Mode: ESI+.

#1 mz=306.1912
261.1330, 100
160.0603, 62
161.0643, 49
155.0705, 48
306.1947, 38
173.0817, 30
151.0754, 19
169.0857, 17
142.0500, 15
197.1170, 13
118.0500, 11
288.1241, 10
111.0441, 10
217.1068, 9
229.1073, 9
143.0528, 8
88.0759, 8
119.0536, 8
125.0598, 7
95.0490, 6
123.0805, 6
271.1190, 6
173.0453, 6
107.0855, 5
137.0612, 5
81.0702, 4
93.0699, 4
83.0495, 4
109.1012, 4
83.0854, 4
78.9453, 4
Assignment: Composition C14H28NO6+; not identified further. Elutes at 5.1 min.
Peak formulas, by exact mass: 306.1947: C14H28NO6+ precursor; 261.1330: C12H21O6+; 229.1073: C11H17O5+; 217.1068: C10H17O5+; 197.1170: C11H17O3+; 173.0817: C8H13O4+; 160.0603: C6H10NO4+; 155.0705: C8H11O3+; 151.0754: C9H11O2+; 125.0598: C7H9O2+; 123.0805: C8H11O+; 111.0441: C6H7O2+; 109.1012: C8H13+; 107.0855: C8H11+; 95.0490: C6H7O+; 93.0699: C7H9+; 83.0854: C6H11+; 83.0495: C5H7O+; 81.0702: C6H9+

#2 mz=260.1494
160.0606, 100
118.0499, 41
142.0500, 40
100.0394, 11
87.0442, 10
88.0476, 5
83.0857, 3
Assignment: Composition C12H22NO5+; not identified further. Class: Carboxylic acids and derivatives. Elutes at 5.1 min.
Peak formulas, by exact mass: 160.0606: C6H10NO4+; 142.0500: C6H8NO3+; 118.0499: C4H8NO3+; 100.0394: C4H6NO2+; 87.0442: C4H7O2+

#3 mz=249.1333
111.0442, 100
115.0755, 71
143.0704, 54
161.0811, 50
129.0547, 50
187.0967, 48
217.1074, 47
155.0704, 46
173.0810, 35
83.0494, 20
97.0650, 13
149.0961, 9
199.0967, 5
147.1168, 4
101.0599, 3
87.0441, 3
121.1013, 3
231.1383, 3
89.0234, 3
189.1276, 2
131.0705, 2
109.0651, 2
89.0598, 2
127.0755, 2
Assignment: Ion C11H21O6+, likely [M+H]+ of C11H20O6; structure open. Elutes at 5.2 min.
Peak formulas, by exact mass: 217.1074: C10H17O5+; 199.0967: C10H15O4+; 187.0967: C9H15O4+; 173.0810: C8H13O4+; 161.0811: C7H13O4+; 155.0704: C8H11O3+; 149.0961: C10H13O+; 143.0704: C7H11O3+; 129.0547: C6H9O3+; 115.0755: C6H11O2+; 111.0442: C6H7O2+; 97.0650: C6H9O+; 83.0494: C5H7O+
Structure candidates for C11H20O6 [M+H]+, most likely first: 6-O-[2-(2-hydroxyethoxy)ethyl] 1-O-methyl hexanedioate, COC(=O)CCCCC(=O)OCCOCCO (in silico) 13%; O=C(O)CCCCCC(=O)OCCOCCO (in silico) 4%; other 83%

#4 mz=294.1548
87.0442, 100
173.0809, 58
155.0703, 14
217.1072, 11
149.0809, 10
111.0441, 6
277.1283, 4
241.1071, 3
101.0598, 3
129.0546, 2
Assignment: Ion C12H24NO7+, likely [M+NH4]+ of C12H20O7; structure open. Class: Carboxylic acids and derivatives. Elutes at 5.2 min.
Peak formulas, by exact mass: 217.1072: C10H17O5+; 173.0809: C8H13O4+; 155.0703: C8H11O3+; 149.0809: C6H13O4+; 111.0441: C6H7O2+; 87.0442: C4H7O2+
Structure candidates for C12H20O7 [M+NH4]+, most likely first: 6-[2-(2-acetyloxyethoxy)ethoxy]-6-oxohexanoic acid, CC(=O)OCCOCCOC(=O)CCCCC(=O)O (in silico) 14%; other 86%

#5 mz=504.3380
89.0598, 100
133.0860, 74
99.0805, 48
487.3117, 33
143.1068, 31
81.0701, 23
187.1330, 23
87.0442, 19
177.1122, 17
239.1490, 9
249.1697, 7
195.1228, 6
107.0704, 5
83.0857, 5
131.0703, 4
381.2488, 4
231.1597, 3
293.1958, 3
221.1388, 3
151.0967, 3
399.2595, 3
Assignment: Ion C22H50NO11+, likely [M+NH4]+ of C22H46O11; structure open. Class: Organooxygen compounds. Elutes at 5.2 min.
Peak formulas, by exact mass: 487.3117: C22H47O11+; 249.1697: C12H25O5+; 239.1490: C10H23O6+; 195.1228: C8H19O5+; 187.1330: C10H19O3+; 177.1122: C8H17O4+; 143.1068: C8H15O2+; 133.0860: C6H13O3+; 131.0703: C6H11O3+; 107.0704: C4H11O3+; 99.0805: C6H11O+; 89.0598: C4H9O2+; 87.0442: C4H7O2+; 83.0857: C6H11+; 81.0701: C6H9+

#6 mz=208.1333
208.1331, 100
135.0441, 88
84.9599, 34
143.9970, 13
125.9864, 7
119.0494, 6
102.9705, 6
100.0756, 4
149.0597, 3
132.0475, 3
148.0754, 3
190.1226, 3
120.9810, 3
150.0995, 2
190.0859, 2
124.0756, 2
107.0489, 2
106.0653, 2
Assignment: Composition C12H18NO2+; not identified further. Class: Benzene and substituted derivatives. Elutes at 5.2 min.
Peak formulas, by exact mass: 208.1331: C12H18NO2+ precursor; 135.0441: C8H7O2+; 119.0494: C8H7O+; 100.0756: C5H10NO+

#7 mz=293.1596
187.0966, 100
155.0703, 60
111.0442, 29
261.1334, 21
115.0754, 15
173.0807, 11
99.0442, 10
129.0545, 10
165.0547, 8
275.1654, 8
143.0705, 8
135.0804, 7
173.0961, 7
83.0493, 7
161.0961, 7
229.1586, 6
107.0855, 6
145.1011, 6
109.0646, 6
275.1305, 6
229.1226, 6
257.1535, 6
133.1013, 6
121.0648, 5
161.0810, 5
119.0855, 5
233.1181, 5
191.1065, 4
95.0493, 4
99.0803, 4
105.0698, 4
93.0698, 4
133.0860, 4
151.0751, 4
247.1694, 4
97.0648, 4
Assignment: Ion C13H25O7+, likely [M+H]+ of C13H24O7; structure open. Elutes at 5.3 min.
Peak formulas, by exact mass: 261.1334: C12H21O6+; 191.1065: C12H15O2+; 187.0966: C9H15O4+; 173.0961: C12H13O+; 173.0807: C8H13O4+; 161.0961: C11H13O+; 161.0810: C7H13O4+; 155.0703: C8H11O3+; 145.1011: C11H13+; 143.0705: C7H11O3+; 135.0804: C9H11O+; 133.1013: C10H13+; 133.0860: C6H13O3+; 129.0545: C6H9O3+; 121.0648: C8H9O+; 119.0855: C9H11+; 115.0754: C6H11O2+; 111.0442: C6H7O2+; 109.0646: C7H9O+; 107.0855: C8H11+; 105.0698: C8H9+; 99.0803: C6H11O+; 99.0442: C5H7O2+; 95.0493: C6H7O+; 93.0698: C7H9+; 83.0493: C5H7O+

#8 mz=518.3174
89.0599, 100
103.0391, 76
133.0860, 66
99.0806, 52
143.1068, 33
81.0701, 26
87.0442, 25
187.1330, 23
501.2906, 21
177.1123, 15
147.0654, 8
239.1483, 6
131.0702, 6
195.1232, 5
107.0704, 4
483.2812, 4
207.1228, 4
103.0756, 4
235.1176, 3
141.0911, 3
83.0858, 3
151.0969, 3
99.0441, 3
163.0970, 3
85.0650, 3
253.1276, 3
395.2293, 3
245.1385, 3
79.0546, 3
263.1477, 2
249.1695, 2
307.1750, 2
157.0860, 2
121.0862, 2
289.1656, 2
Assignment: Ion C22H48NO12+, likely [M+NH4]+ of C22H44O12; structure open. Elutes at 5.3 min.
Peak formulas, by exact mass: 501.2906: C22H45O12+; 483.2812: C22H43O11+; 239.1483: C10H23O6+; 207.1228: C9H19O5+; 195.1232: C8H19O5+; 187.1330: C10H19O3+; 177.1123: C8H17O4+; 147.0654: C6H11O4+; 143.1068: C8H15O2+; 133.0860: C6H13O3+; 131.0702: C6H11O3+; 107.0704: C4H11O3+; 103.0391: C4H7O3+; 99.0806: C6H11O+; 89.0599: C4H9O2+; 87.0442: C4H7O2+; 81.0701: C6H9+

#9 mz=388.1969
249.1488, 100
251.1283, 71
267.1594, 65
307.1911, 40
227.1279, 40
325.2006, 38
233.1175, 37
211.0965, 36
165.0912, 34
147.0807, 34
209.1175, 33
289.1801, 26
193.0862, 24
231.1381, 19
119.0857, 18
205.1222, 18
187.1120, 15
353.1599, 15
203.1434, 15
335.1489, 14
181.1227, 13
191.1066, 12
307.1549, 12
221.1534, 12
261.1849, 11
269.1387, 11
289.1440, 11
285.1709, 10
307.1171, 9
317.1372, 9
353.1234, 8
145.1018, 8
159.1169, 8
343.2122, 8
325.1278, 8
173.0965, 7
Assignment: Ion C18H30NO8+, likely [M+NH4]+ of C18H26O8; structure open. Elutes at 5.3 min.
Peak formulas, by exact mass: 353.1599: C18H25O7+; 335.1489: C18H23O6+; 325.1278: C16H21O7+; 307.1549: C17H23O5+; 307.1171: C16H19O6+; 289.1440: C17H21O4+; 285.1709: C15H25O5+; 269.1387: C14H21O5+; 267.1594: C15H23O4+; 261.1849: C17H25O2+; 251.1283: C14H19O4+; 249.1488: C15H21O3+; 231.1381: C15H19O2+; 227.1279: C12H19O4+; 221.1534: C14H21O2+; 211.0965: C11H15O4+; 209.1175: C12H17O3+; 205.1222: C13H17O2+; 203.1434: C14H19O+; 193.0862: C11H13O3+; 191.1066: C12H15O2+; 187.1120: C13H15O+; 181.1227: C11H17O2+; 173.0965: C12H13O+; 165.0912: C10H13O2+; 159.1169: C12H15+; 147.0807: C10H11O+; 145.1018: C11H13+; 119.0857: C9H11+

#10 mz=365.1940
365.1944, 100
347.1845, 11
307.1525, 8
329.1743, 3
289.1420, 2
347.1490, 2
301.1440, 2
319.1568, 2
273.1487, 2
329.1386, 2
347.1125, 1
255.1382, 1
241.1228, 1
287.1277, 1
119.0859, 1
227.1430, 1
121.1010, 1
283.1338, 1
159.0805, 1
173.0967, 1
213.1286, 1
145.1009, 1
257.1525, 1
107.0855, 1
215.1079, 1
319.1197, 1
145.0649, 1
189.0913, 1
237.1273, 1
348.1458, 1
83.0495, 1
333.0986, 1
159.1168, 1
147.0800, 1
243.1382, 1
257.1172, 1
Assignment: Ion C18H30NaO6+, likely [M+Na]+ of C18H30O6; structure open. Elutes at 5.3 min.
Peak formulas, by exact mass: 365.1944: C18H30NaO6+ precursor; 347.1845: C18H28NaO5+; 307.1525: C15H24NaO5+; 289.1420: C15H22NaO4+; 273.1487: C17H21O3+; 257.1525: C15H22NaO2+; 255.1382: C17H19O2+; 243.1382: C16H19O2+; 241.1228: C16H17O2+; 237.1273: C17H17O+; 227.1430: C16H19O+; 213.1286: C15H17O+; 189.0913: C12H13O2+; 173.0967: C12H13O+; 159.1168: C12H15+; 159.0805: C11H11O+; 147.0800: C10H11O+; 145.1009: C11H13+; 145.0649: C10H9O+; 121.1010: C9H13+; 119.0859: C9H11+; 107.0855: C8H11+; 83.0495: C5H7O+

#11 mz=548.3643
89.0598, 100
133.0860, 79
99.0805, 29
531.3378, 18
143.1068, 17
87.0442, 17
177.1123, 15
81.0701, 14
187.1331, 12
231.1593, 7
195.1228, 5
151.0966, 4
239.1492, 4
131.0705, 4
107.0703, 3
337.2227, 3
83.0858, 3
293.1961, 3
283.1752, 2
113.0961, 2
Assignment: Ion C24H54NO12+, likely [M+NH4]+ of C24H50O12; structure open. Class: Organooxygen compounds. Elutes at 5.3 min.
Peak formulas, by exact mass: 531.3378: C24H51O12+; 239.1492: C10H23O6+; 231.1593: C12H23O4+; 195.1228: C8H19O5+; 187.1331: C10H19O3+; 177.1123: C8H17O4+; 151.0966: C6H15O4+; 143.1068: C8H15O2+; 133.0860: C6H13O3+; 99.0805: C6H11O+; 89.0598: C4H9O2+; 87.0442: C4H7O2+; 81.0701: C6H9+

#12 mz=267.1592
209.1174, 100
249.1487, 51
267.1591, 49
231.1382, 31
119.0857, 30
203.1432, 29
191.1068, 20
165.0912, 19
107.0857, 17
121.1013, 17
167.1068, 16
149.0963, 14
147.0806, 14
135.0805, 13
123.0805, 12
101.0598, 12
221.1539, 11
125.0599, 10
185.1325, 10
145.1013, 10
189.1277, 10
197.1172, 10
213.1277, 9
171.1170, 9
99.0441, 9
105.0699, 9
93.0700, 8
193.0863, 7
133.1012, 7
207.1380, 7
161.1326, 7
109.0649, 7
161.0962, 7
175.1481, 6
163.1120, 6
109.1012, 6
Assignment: Composition C15H23O4+; not identified further. Elutes at 5.3 min.
Peak formulas, by exact mass: 267.1591: C15H23O4+ precursor; 249.1487: C15H21O3+; 231.1382: C15H19O2+; 221.1539: C14H21O2+; 213.1277: C15H17O+; 209.1174: C12H17O3+; 207.1380: C13H19O2+; 203.1432: C14H19O+; 197.1172: C11H17O3+; 193.0863: C11H13O3+; 191.1068: C12H15O2+; 189.1277: C13H17O+; 185.1325: C14H17+; 175.1481: C13H19+; 171.1170: C13H15+; 167.1068: C10H15O2+; 165.0912: C10H13O2+; 163.1120: C11H15O+; 161.1326: C12H17+; 161.0962: C11H13O+; 149.0963: C10H13O+; 147.0806: C10H11O+; 145.1013: C11H13+; 135.0805: C9H11O+; 133.1012: C10H13+; 125.0599: C7H9O2+; 123.0805: C8H11O+; 121.1013: C9H13+; 119.0857: C9H11+; 109.1012: C8H13+; 109.0649: C7H9O+; 107.0857: C8H11+; 105.0699: C8H9+; 101.0598: C5H9O2+; 99.0441: C5H7O2+; 93.0700: C7H9+

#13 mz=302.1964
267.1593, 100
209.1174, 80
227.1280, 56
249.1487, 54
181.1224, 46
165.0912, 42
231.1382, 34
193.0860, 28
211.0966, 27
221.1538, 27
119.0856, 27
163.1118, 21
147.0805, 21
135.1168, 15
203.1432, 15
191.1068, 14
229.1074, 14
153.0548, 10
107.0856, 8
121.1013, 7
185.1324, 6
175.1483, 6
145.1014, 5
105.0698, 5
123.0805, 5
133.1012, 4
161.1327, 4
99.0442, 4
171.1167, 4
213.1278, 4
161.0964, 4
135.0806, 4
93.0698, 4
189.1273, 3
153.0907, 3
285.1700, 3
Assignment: Ion C15H28NO5+, likely [M+NH4]+ of C15H24O5; structure open. Elutes at 5.4 min.
Peak formulas, by exact mass: 267.1593: C15H23O4+; 249.1487: C15H21O3+; 231.1382: C15H19O2+; 229.1074: C11H17O5+; 227.1280: C12H19O4+; 221.1538: C14H21O2+; 213.1278: C15H17O+; 209.1174: C12H17O3+; 203.1432: C14H19O+; 191.1068: C12H15O2+; 185.1324: C14H17+; 181.1224: C11H17O2+; 175.1483: C13H19+; 171.1167: C13H15+; 165.0912: C10H13O2+; 163.1118: C11H15O+; 161.1327: C12H17+; 153.0548: C8H9O3+; 147.0805: C10H11O+; 145.1014: C11H13+; 135.1168: C10H15+; 133.1012: C10H13+; 123.0805: C8H11O+; 121.1013: C9H13+; 119.0856: C9H11+; 107.0856: C8H11+; 105.0698: C8H9+; 99.0442: C5H7O2+

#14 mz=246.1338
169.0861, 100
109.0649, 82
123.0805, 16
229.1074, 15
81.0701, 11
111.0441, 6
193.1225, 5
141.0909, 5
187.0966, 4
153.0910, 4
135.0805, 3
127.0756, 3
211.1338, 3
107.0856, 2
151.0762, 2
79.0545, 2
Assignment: Composition C11H20NO5+; not identified further. Elutes at 5.4 min.
Peak formulas, by exact mass: 229.1074: C11H17O5+; 187.0966: C9H15O4+; 169.0861: C9H13O3+; 153.0910: C9H13O2+; 141.0909: C8H13O2+; 123.0805: C8H11O+; 111.0441: C6H7O2+; 109.0649: C7H9O+; 81.0701: C6H9+

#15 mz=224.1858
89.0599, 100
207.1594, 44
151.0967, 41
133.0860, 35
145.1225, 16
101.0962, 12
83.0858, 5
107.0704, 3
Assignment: [M+NH4]+ of C10H22O4: Triethylene glycol monobutyl ether, CCCCOCCOCCOCCO. Class: Organooxygen compounds. Elutes at 5.4 min.
Peak formulas, by exact mass: 207.1594: C10H23O4+; 151.0967: C6H15O4+ from *OCCOCCOCCO; 145.1225: C8H17O2+ from *CCOCCOCCCC; 101.0962: C6H13O+ from *CCOCCCC; 89.0599: C4H9O2+ from *CCOCCO; 83.0858: C6H11+
Structure candidates for C10H22O4 [M+NH4]+, most likely first: Triethylene glycol monobutyl ether, CCCCOCCOCCOCCO 96%; other 4%

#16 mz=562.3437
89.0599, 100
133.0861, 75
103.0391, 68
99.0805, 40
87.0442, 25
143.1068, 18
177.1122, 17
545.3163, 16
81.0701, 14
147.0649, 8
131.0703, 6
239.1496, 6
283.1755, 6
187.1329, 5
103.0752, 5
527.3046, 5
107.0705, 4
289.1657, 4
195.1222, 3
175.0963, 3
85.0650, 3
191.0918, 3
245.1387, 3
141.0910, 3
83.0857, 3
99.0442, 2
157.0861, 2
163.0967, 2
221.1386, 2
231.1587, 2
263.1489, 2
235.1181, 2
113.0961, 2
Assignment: Ion C24H52NO13+, likely [M+NH4]+ of C24H48O13; structure open. Elutes at 5.4 min.
Peak formulas, by exact mass: 545.3163: C24H49O13+; 527.3046: C24H47O12+; 283.1755: C12H27O7+; 239.1496: C10H23O6+; 187.1329: C10H19O3+; 177.1122: C8H17O4+; 147.0649: C6H11O4+; 143.1068: C8H15O2+; 133.0861: C6H13O3+; 131.0703: C6H11O3+; 103.0752: C5H11O2+; 103.0391: C4H7O3+; 99.0805: C6H11O+; 89.0599: C4H9O2+; 87.0442: C4H7O2+; 81.0701: C6H9+

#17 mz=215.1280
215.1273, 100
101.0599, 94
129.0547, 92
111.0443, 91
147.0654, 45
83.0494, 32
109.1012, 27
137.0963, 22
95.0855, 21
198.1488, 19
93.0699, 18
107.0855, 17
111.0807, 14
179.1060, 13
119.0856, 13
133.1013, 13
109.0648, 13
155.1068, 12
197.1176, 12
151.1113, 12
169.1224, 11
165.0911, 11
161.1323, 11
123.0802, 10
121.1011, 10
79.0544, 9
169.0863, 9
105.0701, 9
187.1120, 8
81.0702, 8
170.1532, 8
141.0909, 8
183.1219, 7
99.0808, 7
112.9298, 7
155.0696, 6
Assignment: Composition C11H19O4+; not identified further. Elutes at 5.4 min.
Peak formulas, by exact mass: 215.1273: C11H19O4+ precursor; 197.1176: C11H17O3+; 179.1060: C11H15O2+; 169.1224: C10H17O2+; 169.0863: C9H13O3+; 165.0911: C10H13O2+; 155.1068: C9H15O2+; 155.0696: C8H11O3+; 151.1113: C10H15O+; 147.0654: C6H11O4+; 141.0909: C8H13O2+; 137.0963: C9H13O+; 133.1013: C10H13+; 129.0547: C6H9O3+; 123.0802: C8H11O+; 121.1011: C9H13+; 119.0856: C9H11+; 111.0807: C7H11O+; 111.0443: C6H7O2+; 109.1012: C8H13+; 109.0648: C7H9O+; 107.0855: C8H11+; 105.0701: C8H9+; 101.0599: C5H9O2+; 99.0808: C6H11O+; 95.0855: C7H11+; 93.0699: C7H9+; 83.0494: C5H7O+; 81.0702: C6H9+; 79.0544: C6H7+

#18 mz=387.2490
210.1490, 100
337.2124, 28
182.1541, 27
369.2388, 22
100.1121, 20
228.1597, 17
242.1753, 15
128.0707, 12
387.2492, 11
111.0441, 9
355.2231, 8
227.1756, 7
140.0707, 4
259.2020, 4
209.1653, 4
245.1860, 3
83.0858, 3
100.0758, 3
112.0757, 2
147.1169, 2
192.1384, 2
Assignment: Composition C19H35N2O6+; not identified further. Elutes at 5.4 min.
Peak formulas, by exact mass: 387.2492: C19H35N2O6+ precursor; 369.2388: C19H33N2O5+; 355.2231: C18H31N2O5+; 337.2124: C18H29N2O4+; 242.1753: C13H24NO3+; 228.1597: C12H22NO3+; 227.1756: C12H23N2O2+; 210.1490: C12H20NO2+; 182.1541: C11H20NO+; 140.0707: C7H10NO2+; 128.0707: C6H10NO2+; 111.0441: C6H7O2+; 100.1121: C6H14N+

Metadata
Source given for the study: environmental samples
Instrument: Q Exactive
Setting: coral reef
Material: reef water dissolved organic matter
Study: Moorea2021 Diel PearlJam Recharge
